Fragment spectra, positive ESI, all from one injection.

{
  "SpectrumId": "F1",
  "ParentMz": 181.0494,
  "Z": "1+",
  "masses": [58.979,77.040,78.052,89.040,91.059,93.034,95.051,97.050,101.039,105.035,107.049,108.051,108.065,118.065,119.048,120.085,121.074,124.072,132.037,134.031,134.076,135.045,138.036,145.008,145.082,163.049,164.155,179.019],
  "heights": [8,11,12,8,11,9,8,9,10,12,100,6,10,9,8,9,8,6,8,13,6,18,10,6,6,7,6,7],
  "ion": ["","","","C7H5+","","C6H5O+","","","C8H5+","","C7H7O+","","","","C8H7O+","","","","","","","C8H7O2+","","","","","",""]
}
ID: Ion formula C9H9O4+; adduct and structure open. RT = 227 s

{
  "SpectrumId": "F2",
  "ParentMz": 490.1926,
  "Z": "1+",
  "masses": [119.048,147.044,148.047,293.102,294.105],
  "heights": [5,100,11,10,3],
  "ion": ["C8H7O+","C9H7O2+","","C15H17O6+",""]
}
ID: Ion C21H32NO12+, likely [M+NH4]+ of C21H28O12; structure open. RT = 235 s

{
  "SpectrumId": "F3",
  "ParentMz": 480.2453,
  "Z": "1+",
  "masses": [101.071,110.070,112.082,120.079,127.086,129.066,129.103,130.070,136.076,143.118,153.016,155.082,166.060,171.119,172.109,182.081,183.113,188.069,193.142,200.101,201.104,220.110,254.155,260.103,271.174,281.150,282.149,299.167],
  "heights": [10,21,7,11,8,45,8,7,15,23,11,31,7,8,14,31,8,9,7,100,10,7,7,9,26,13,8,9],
  "ion": ["C4H9N2O+","C5H8N3+","","","C6H11N2O+","C5H9N2O2+","","","C8H10NO+","C7H15N2O+","","C7H11N2O2+","C7H8N3O2+","","","C9H12NO3+","C9H15N2O2+","C11H10NO2+","C9H21O4+","C8H14N3O3+","","C16H14N+","C17H20NO+","C13H14N3O3+","C12H23N4O3+","C14H21N2O4+","C18H20NO2+",""]
}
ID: Ion C22H34N5O7+, likely [M+H]+ of C22H33N5O7; structure open. RT = 235 s.
Structure candidates for C22H33N5O7 [M+H]+, most likely first: CC(N)C(=O)NCC(=O)NC(C)C(=O)NC(C(=O)NC(Cc1ccc(O)cc1)C(=O)O)C(C)C (in silico) 13% | CC(NC(=O)C(N)CCC(N)=O)C(=O)NC(C(=O)NC(Cc1ccc(O)cc1)C(=O)O)C(C)C (in silico) 4% | none of these 83%

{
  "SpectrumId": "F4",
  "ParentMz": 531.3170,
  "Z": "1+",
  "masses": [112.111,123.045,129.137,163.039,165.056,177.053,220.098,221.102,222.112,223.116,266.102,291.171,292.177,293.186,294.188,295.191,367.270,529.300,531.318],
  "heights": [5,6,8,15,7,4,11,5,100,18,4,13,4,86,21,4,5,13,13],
  "ion": ["C7H14N+","C7H7O2+","","C9H7O3+","","","C12H14NO3+","","C12H16NO3+","","C13H16NO5+","C16H23N2O3+","","C16H25N2O3+","","","C19H35N4O3+","","precursor"]
}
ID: Ion formula C28H43N4O6+; adduct and structure open. RT = 237 s

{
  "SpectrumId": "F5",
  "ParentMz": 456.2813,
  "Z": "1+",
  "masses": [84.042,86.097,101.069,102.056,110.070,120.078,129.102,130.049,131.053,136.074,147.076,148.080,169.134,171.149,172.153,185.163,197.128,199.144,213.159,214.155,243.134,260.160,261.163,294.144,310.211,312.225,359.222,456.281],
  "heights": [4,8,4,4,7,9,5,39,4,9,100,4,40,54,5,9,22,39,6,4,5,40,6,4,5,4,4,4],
  "ion": ["","C5H12N+","","","C5H8N3+","","","C5H8NO3+","","","C5H11N2O3+","","C9H17N2O+","C9H19N2O+","","","C10H17N2O2+","C10H19N2O2+","C11H21N2O2+","","C11H19N2O4+","C11H22N3O4+","","C14H20N3O4+","C16H28N3O3+","","","precursor"]
}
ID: Ion C21H38N5O6+, likely [M+H]+ of C21H37N5O6; structure open. RT = 237 s.
Structure candidates for C21H37N5O6 [M+H]+, most likely first: CC(C)CC(NC(=O)C(NC(=O)C1CCCN1)C(C)C)C(=O)NC(CCC(N)=O)C(=O)O (in silico) 6% | CCC(C)C(NC(=O)C(NC(=O)C1CCCN1)C(C)C)C(=O)NC(CCC(N)=O)C(=O)O (in silico) 4% | none of these 90%

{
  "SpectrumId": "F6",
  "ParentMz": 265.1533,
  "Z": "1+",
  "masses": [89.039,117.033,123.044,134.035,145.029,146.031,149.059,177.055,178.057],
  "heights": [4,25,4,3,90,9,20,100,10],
  "ion": ["C7H5+","C8H5O+","","","C9H5O2+","","C9H9O2+ (piece *C=Cc1ccc(O)c(OC)c1)","C10H9O3+ feruloyl acylium",""]
}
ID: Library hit: Feruloylputrescine; C14H20N2O3; [M+H]+; COc1cc(C=CC(=O)NCCCCN)ccc1O. RT = 238 s

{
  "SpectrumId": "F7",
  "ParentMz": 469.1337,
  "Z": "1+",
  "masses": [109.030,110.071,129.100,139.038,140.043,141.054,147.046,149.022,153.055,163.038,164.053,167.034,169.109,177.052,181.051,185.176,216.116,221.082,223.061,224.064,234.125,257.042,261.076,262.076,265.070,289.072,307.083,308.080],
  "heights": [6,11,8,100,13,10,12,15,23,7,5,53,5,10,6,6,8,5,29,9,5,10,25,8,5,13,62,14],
  "ion": ["","","","C7H7O3+","","C7H9O3+","","","C8H9O3+","C9H7O3+","","C8H7O4+","","","C9H9O4+","","","C12H13O4+","C11H11O5+","","","","C14H13O5+","","C13H13O6+","C15H13O6+","C15H15O7+",""]
}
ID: Ion C21H25O12+, likely [M+H]+ of C21H24O12; structure open. RT = 238 s

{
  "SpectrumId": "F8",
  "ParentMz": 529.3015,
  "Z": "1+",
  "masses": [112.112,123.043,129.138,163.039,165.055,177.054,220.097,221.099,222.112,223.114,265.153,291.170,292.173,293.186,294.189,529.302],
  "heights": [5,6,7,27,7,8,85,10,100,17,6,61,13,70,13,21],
  "ion": ["C7H14N+","","C7H17N2+","C9H7O3+","C9H9O3+","C10H9O3+","C12H14NO3+","","C12H16NO3+","","C14H21N2O3+","C16H23N2O3+","","C16H25N2O3+","","precursor"]
}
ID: Ion C28H41N4O6+, likely [M+H]+ of C28H40N4O6; structure open. RT = 240 s

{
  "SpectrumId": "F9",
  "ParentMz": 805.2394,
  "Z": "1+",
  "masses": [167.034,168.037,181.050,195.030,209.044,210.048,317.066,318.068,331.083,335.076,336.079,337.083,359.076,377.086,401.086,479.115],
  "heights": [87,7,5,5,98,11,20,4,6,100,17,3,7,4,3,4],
  "ion": ["C8H7O4+","","C9H9O4+","C9H7O5+","C10H9O5+","","C16H13O7+","","C17H15O7+","C16H15O8+","","","C18H15O8+","","",""]
}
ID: Ion C34H45O22+, likely [M+H]+ of C34H44O22; structure open. RT = 242 s

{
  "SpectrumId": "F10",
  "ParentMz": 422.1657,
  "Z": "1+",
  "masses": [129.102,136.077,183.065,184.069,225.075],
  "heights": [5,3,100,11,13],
  "ion": ["","","C9H11O4+","","C11H13O5+"]
}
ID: Ion C17H28NO11+, likely [M+NH4]+ of C17H24O11; structure open. Class: Organooxygen compounds. RT = 243 s

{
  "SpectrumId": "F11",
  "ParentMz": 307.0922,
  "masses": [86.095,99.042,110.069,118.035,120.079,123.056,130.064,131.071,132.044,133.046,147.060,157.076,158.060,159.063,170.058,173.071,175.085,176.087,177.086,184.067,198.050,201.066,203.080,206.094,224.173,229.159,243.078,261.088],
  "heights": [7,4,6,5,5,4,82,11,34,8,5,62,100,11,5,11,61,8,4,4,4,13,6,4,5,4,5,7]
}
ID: Unassigned. RT = 247 s

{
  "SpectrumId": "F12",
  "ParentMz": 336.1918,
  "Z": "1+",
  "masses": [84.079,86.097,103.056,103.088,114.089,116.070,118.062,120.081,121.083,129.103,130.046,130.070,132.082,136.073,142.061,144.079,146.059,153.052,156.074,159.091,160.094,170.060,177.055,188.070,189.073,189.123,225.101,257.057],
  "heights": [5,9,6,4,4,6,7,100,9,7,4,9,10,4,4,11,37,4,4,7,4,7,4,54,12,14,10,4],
  "ion": ["","C5H12N+","","","","C5H10NO2+","C3H8N3O2+","C8H10N+","","","","","C9H10N+","","","","C9H8NO+","","","C10H11N2+","","C11H8NO+","C10H9O3+","C11H10NO2+","","C8H17N2O3+","C14H13N2O+",""]
}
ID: Ion C17H26N3O4+, likely [M+H]+ of C17H25N3O4; structure open. RT = 252 s

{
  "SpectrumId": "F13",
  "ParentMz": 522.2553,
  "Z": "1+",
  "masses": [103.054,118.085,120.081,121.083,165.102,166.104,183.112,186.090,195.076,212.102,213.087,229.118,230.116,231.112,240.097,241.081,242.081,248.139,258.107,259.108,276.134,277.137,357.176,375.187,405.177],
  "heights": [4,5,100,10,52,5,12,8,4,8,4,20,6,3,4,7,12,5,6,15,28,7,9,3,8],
  "ion": ["C8H7+","C5H12NO2+","C8H10N+","","C9H13N2O+","","C9H15N2O2+","C12H12NO+","","C9H14N3O3+","","C10H17N2O4+","","","","C10H13N2O5+","C14H12NO3+","C13H18N3O2+","C10H16N3O5+","C14H15N2O3+","C14H18N3O3+","","C15H25N4O6+","","C19H25N4O6+"]
}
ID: Ion C24H36N5O8+, likely [M+H]+ of C24H35N5O8; structure open. RT = 253 s.
Structure candidates for C24H35N5O8 [M+H]+, most likely first: CC(C)C(NC(=O)C(CCC(=O)O)NC(=O)C(CCC(N)=O)NC(=O)C(N)Cc1ccccc1)C(=O)O (in silico) 21% | none of these 79%

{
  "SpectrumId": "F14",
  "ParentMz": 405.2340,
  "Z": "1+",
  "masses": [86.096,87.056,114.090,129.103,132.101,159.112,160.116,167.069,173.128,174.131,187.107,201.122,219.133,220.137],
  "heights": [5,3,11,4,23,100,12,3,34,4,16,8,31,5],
  "ion": ["C5H12N+","","C6H12NO+","","C6H14NO2+","C7H15N2O2+","","","C8H17N2O2+","","C8H15N2O3+","C9H17N2O3+","C9H19N2O4+",""]
}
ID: Ion C17H33N4O7+, likely [M+H]+ of C17H32N4O7; structure open. Class: Polypeptides. RT = 255 s.
Structure candidates for C17H32N4O7 [M+H]+, most likely first: CC(C)CC(NC(=O)C(CO)NC(=O)C(NC(=O)C(N)CO)C(C)C)C(=O)O (in silico) 16% | CCC(C)C(NC(=O)C(CO)NC(=O)C(NC(=O)C(N)CO)C(C)C)C(=O)O (in silico) 6% | none of these 78%

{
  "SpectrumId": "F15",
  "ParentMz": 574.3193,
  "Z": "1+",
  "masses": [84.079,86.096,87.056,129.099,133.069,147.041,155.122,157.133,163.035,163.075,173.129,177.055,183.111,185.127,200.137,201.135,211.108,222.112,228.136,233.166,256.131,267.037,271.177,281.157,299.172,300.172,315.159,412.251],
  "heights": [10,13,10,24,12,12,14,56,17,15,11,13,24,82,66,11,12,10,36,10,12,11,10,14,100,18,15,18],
  "ion": ["C5H10N+","C5H12N+","C3H7N2O+","","","","","C8H17N2O+","","C10H11O2+","C8H17N2O2+","C10H9O3+","","C9H17N2O2+","","","C10H15N2O3+","C12H16NO3+","","C14H21N2O+","","","C12H23N4O3+","","","","",""]
}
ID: Ion C24H44N7O9+, likely [M+H]+ of C24H43N7O9; structure open. RT = 255 s

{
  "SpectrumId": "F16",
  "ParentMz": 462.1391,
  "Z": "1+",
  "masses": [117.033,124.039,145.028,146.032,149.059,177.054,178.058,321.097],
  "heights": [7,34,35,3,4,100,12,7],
  "ion": ["C8H5O+","C6H6NO2+","C9H5O2+","","","C10H9O3+","","C16H17O7+"]
}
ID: Ion C22H24NO10+, likely [M+H]+ of C22H23NO10; structure open. RT = 268 s.
Structure candidates for C22H23NO10 [M+H]+, most likely first: COc1cc(C=CC(=O)OCC2OC(OC(=O)c3cccnc3)C(O)C(O)C2O)ccc1O (in silico) 10% | COc1cc(C=CC(=O)OCC2OC([n+]3cccc(C(=O)[O-])c3)C(O)C(O)C2O)ccc1O (in silico) 6% | none of these 84%

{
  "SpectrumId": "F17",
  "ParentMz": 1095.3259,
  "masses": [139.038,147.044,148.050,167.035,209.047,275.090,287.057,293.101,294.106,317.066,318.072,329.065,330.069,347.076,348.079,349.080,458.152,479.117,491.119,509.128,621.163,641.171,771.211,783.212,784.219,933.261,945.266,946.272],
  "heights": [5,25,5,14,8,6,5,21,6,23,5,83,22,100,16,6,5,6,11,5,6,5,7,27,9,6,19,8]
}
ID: Unassigned. RT = 270 s

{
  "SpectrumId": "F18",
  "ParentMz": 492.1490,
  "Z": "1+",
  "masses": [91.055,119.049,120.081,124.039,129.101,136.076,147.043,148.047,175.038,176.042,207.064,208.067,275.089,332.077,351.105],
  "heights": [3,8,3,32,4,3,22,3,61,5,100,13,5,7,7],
  "ion": ["","C8H7O+","","C6H6NO2+","","","C9H7O2+","","C10H7O3+","","C11H11O4+","","C15H15O5+","C16H14NO7+","C17H19O8+"]
}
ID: Ion C23H26NO11+, likely [M+H]+ of C23H25NO11; structure open. Class: Cinnamic acids and derivatives. RT = 271 s.
Structure candidates for C23H25NO11 [M+H]+, most likely first: COc1cc(C=CC(=O)OCC2OC(OC(=O)c3cccnc3)C(O)C(O)C2O)cc(OC)c1O (in silico) 21% | none of these 79%

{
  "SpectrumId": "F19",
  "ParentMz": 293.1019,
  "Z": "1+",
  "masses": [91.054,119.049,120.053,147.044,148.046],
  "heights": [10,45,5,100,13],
  "ion": ["C7H7+","C8H7O+","","C9H7O2+",""]
}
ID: Ion formula C15H17O6+; adduct and structure open. Class: Cinnamic acids and derivatives. Possibly formed in the source. RT = 274 s

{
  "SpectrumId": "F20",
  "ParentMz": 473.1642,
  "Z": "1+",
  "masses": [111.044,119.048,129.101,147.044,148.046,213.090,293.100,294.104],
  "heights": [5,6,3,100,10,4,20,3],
  "ion": ["C6H7O2+","C8H7O+","","C9H7O2+","","","C15H17O6+",""]
}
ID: Ion C21H29O12+, likely [M+H]+ of C21H28O12; structure open. RT = 276 s.
Structure candidates for C21H28O12 [M+H]+, most likely first: CC1OC(OCC2OC(O)C(O)C(O)C2O)C(O)C(O)C1OC(=O)C=Cc1ccc(O)cc1 (in silico) 10% | CC1OC(OCC2OC(O)C(O)C(O)C2O)C(OC(=O)C=Cc2ccc(O)cc2)C(O)C1O (in silico) 5% | none of these 85%

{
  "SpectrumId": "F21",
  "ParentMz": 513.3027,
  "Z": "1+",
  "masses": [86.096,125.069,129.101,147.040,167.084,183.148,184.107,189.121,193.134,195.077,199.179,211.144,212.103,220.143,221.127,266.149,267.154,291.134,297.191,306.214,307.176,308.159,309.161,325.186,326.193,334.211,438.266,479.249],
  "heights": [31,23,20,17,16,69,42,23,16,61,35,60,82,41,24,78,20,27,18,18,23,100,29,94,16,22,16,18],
  "ion": ["C5H12N+","","","","C13H11+","","C8H14N3O2+","","C11H17N2O+","C9H11N2O3+","C11H23N2O+","C11H19N2O2+","C9H14N3O3+","C12H18N3O+","C12H17N2O2+","C13H20N3O3+","","C15H19N2O4+","","C12H28N5O4+","","C15H22N3O4+","","C15H25N4O4+","","C18H28N3O3+","",""]
}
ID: Ion C23H41N6O7+, likely [M+H]+ of C23H40N6O7; structure open. Class: Polypeptides. RT = 277 s

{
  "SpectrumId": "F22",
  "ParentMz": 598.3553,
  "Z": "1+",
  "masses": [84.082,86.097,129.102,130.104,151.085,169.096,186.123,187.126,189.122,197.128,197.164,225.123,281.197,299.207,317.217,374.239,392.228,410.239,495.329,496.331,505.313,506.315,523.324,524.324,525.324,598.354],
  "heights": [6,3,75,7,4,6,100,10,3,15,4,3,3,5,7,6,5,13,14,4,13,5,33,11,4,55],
  "ion": ["C5H10N+","","","","","C8H13N2O2+","C8H16N3O2+","","","C10H17N2O2+","C11H21N2O+","","","C14H27N4O3+","C14H29N4O4+","C16H32N5O5+","","C19H32N5O5+","C24H43N6O5+","","C25H41N6O5+","","C25H43N6O6+","","","precursor"]
}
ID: Ion C27H48N7O8+, likely [M+H]+ of C27H47N7O8; structure open. RT = 279 s

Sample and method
Organism: Solanum tuberosum
Mass spectrometer: maXis Impact
Study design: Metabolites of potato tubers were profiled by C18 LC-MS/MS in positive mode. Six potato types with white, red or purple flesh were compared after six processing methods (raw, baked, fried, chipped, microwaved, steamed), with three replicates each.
Material: potato tuber
Flesh color: Purple
Method: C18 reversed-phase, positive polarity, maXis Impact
Treatment: Steamed
Strain: All Blue
Project: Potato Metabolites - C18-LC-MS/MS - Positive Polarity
